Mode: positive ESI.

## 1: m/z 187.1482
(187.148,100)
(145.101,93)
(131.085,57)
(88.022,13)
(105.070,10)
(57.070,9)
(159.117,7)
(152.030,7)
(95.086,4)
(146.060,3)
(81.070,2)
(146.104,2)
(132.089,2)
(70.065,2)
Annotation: Ion formula C14H19+; adduct and structure open. Confidence 1.00. RT = 178 s.
Peak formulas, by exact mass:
- 57.070: C4H9+ loss of C10H10
- 105.070: C8H9+ loss of C6H10
- 131.085: C10H11+ loss of C4H8
- 145.101: C11H13+ loss of C3H6
- 159.117: C12H15+ loss of C2H4
- 187.148: C14H19+ (precursor)

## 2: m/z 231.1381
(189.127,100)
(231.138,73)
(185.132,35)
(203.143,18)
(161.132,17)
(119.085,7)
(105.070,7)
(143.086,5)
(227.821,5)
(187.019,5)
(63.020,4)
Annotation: Ion formula C15H19O2+; adduct and structure open. Confidence 1.00. RT = 179 s.
Peak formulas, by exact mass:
- 105.070: C8H9+ loss of C7H10O2
- 119.085: C9H11+ loss of C6H8O2
- 143.086: C11H11+ loss of C4H8O2
- 161.132: C12H17+ loss of C3H2O2
- 185.132: C14H17+ loss of CH2O2
- 189.127: C13H17O+ loss of C2H2O
- 203.143: C14H19O+ loss of CO
- 231.138: C15H19O2+ (precursor)

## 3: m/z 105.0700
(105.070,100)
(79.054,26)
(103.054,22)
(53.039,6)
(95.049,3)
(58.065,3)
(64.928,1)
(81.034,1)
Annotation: Ion formula C8H9+; adduct and structure open. Confidence 1.00. RT = 182 s.
Peak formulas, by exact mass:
- 53.039: C4H5+ loss of C4H4
- 79.054: C6H7+ loss of C2H2
- 105.070: C8H9+ (precursor)

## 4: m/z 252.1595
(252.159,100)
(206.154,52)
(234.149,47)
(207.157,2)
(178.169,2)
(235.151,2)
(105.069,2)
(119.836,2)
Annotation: Likely formula C14H21NO3 ([M+H]+, ion C14H22NO3+). Confidence 0.93. RT = 183 s.
Chance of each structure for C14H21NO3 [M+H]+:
- 0.10 CC(C)CC(NCCc1ccc(O)cc1)C(=O)O
- 0.06 8-(5-hydroxy-6-methyl-2-pyridinyl)octanoic acid, Cc1nc(CCCCCCCC(=O)O)ccc1O
- 0.05 2-[(2-hydroxy-2-phenylethyl)amino]-4-methylpentanoic acid, CC(C)CC(NCC(O)c1ccccc1)C(=O)O
- 0.79 other
Peak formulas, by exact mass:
- 105.069: C8H9+ loss of C6H13NO3
- 206.154: C13H20NO+ loss of CH2O2
- 234.149: C14H20NO2+ loss of H2O
- 252.159: C14H22NO3+ (precursor)

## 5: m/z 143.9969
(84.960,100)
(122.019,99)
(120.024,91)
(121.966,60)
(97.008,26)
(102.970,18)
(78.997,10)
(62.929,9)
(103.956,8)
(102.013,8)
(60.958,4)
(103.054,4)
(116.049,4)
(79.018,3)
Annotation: No annotation. RT = 185 s

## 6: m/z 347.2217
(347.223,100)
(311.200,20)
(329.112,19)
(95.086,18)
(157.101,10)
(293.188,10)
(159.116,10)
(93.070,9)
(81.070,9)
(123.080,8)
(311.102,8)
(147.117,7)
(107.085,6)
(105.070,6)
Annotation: Ion formula C21H31O4+; adduct and structure open. Confidence 1.00. RT = 185 s.
Chance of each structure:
- 0.13 Corticosterone, CC12CCC(=O)C=C1CCC1C2C(O)CC2(C)C(C(=O)CO)CCC12 as [M+H]+
- 0.09 CC12CCC(O)CC1=CCC1C2CCC2(C)C3C4COC12OC3CO4 as [M+H]+
- 0.08 Tetrahydrocortisone, CC12CCC(O)CC1CCC1C2C(=O)CC2(C)C1CCC2(O)C(=O)CO as [M+H-H2O]+
- 0.07 17alpha-hydroxy-5alpha-pregnan-3,11,20-trione, CC(=O)C1(O)CCC2C3CCC4CC(=O)CCC4(C)C3C(=O)CC21C as [M+H]+
- 0.06 CC12CCC(O)CC1=CCC1C2CCC2(C)C1CC1OC12C(=O)CO as [M+H]+
- 0.57 other
Peak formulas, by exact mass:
- 81.070: C6H9+
- 93.070: C7H9+
- 95.086: C7H11+
- 105.070: C8H9+
- 107.085: C8H11+
- 123.080: C8H11O+
- 147.117: C11H15+
- 157.101: C12H13+ loss of C9H18O4
- 159.116: C12H15+ loss of C9H16O4
- 311.200: C21H27O2+ loss of 2 H2O
- 347.223: C21H31O4+ (precursor)

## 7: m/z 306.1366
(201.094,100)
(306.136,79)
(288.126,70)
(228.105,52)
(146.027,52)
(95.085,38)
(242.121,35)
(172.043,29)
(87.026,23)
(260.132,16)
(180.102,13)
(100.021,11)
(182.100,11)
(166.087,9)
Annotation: Likely formula C13H23NO5S ([M+H]+, ion C13H24NO5S+). Confidence 0.99. RT = 187 s.
Peak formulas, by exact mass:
- 87.026: C4H7S+
- 95.085: C7H11+
- 100.021: C4H6NS+
- 146.027: C5H8NO2S+ loss of C8H16O3
- 166.087: C9H12NO2+ loss of C4H12O3S
- 172.043: C7H10NO2S+ loss of C6H14O3
- 180.102: C10H14NO2+ loss of C3H10O3S
- 182.100: C10H16NS+ loss of C3H8O5
- 201.094: C10H17O2S+ loss of C3H7NO3
- 228.105: C11H18NO2S+ loss of C2H6O3
- 242.121: C12H20NO2S+ loss of CH2O2 + H2O
- 260.132: C12H22NO3S+ loss of CH2O2
- 288.126: C13H22NO4S+ loss of H2O
- 306.136: C13H24NO5S+ (precursor)

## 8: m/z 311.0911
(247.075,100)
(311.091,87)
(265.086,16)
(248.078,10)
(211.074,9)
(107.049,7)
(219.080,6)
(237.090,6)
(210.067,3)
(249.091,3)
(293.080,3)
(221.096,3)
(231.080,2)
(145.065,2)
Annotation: Likely formula C18H14O5 ([M+H]+, ion C18H15O5+). Confidence 0.97. RT = 191 s.
Peak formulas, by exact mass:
- 107.049: C7H7O+
- 219.080: C16H11O+ loss of C2H4O4
- 247.075: C17H11O2+ loss of CH2O2 + H2O
- 265.086: C17H13O3+ loss of CH2O2
- 311.091: C18H15O5+ (precursor)

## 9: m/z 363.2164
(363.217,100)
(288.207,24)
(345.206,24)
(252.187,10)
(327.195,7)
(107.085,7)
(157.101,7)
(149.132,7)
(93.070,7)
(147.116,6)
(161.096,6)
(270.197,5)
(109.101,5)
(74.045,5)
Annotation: Likely formula C21H30O5 ([M+H]+, ion C21H31O5+). Class: Steroids and steroid derivatives. Confidence 0.83. RT = 192 s.
Chance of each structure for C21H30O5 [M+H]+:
- 0.37 17,21-dihydroxy-5beta-pregnane-3,11,20-trione, CC12CCC(=O)CC1CCC1C2C(=O)CC2(C)C1CCC2(O)C(=O)CO
- 0.06 CC12CCC3C(CCC4=CC(=O)CC(O)C43C)C1CCC2C(=O)C(O)O
- 0.57 other
Peak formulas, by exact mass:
- 93.070: C7H9+
- 107.085: C8H11+
- 109.101: C8H13+
- 147.116: C11H15+
- 149.132: C11H17+
- 157.101: C12H13+
- 161.096: C11H13O+
- 252.187: C19H24+•
- 270.197: C19H26O+•
- 288.207: C19H28O2+•
- 327.195: C21H27O3+ loss of 2 H2O
- 345.206: C21H29O4+ loss of H2O
- 363.217: C21H31O5+ (precursor)

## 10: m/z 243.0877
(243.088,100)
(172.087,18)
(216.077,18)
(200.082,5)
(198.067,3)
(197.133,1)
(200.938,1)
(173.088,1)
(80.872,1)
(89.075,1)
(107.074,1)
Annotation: C12H10N4O2, seen as [M+H]+; assigned to lumichrome, Cc1cc2nc3[nH]c(=O)[nH]c(=O)c3nc2cc1C. Confidence 0.94. RT = 193 s.
Chance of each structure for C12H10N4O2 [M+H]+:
- 0.94 lumichrome, Cc1cc2nc3[nH]c(=O)[nH]c(=O)c3nc2cc1C
- 0.06 other
Peak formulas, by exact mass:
- 172.087: C10H10N3+ loss of C2HNO2
- 198.067: C11H8N3O+ loss of CH3NO
- 200.082: C11H10N3O+ loss of HNCO
- 216.077: C11H10N3O2+ loss of HCN
- 243.088: C12H11N4O2+ (precursor)

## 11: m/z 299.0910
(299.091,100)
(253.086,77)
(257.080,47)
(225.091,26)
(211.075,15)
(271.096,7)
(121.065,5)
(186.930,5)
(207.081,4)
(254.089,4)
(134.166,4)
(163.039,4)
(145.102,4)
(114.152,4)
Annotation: Ion formula C17H15O5+; adduct and structure open. Confidence 1.00. RT = 193 s.
Peak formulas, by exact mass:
- 121.065: C8H9O+ loss of C9H6O4
- 163.039: C9H7O3+ loss of C8H8O2
- 207.081: C15H11O+ loss of C2H4O4
- 211.075: C14H11O2+ loss of C3H4O3
- 225.091: C15H13O2+ loss of C2H2O3
- 253.086: C16H13O3+ loss of CH2O2
- 257.080: C15H13O4+ loss of C2H2O
- 271.096: C16H15O4+ loss of CO
- 299.091: C17H15O5+ (precursor)

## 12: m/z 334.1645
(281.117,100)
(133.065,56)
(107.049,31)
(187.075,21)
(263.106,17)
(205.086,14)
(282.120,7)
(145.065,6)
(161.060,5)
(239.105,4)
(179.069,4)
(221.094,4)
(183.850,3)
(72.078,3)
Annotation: Likely formula C18H20O5 ([M+NH4]+, ion C18H24NO5+). Confidence 0.98. RT = 195 s.
Peak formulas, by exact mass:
- 107.049: C7H7O+
- 133.065: C9H9O+
- 145.065: C10H9O+ loss of C8H15NO4
- 161.060: C10H9O2+ loss of C8H15NO3
- 187.075: C12H11O2+ loss of C6H13NO3
- 205.086: C12H13O3+ loss of C6H11NO2
- 263.106: C18H15O2+ loss of H9NO3
- 281.117: C18H17O3+ loss of 2 H2O + NH3

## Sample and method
Organism or sample type: Rattus
Acquired on: Q Exactive
Preparation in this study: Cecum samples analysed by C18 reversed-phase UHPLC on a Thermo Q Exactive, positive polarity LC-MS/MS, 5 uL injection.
Material: cecum
Method: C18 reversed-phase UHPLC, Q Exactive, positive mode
Project: SEED - Rat Cecum
Keywords: SEED, CMI, rat, cecum
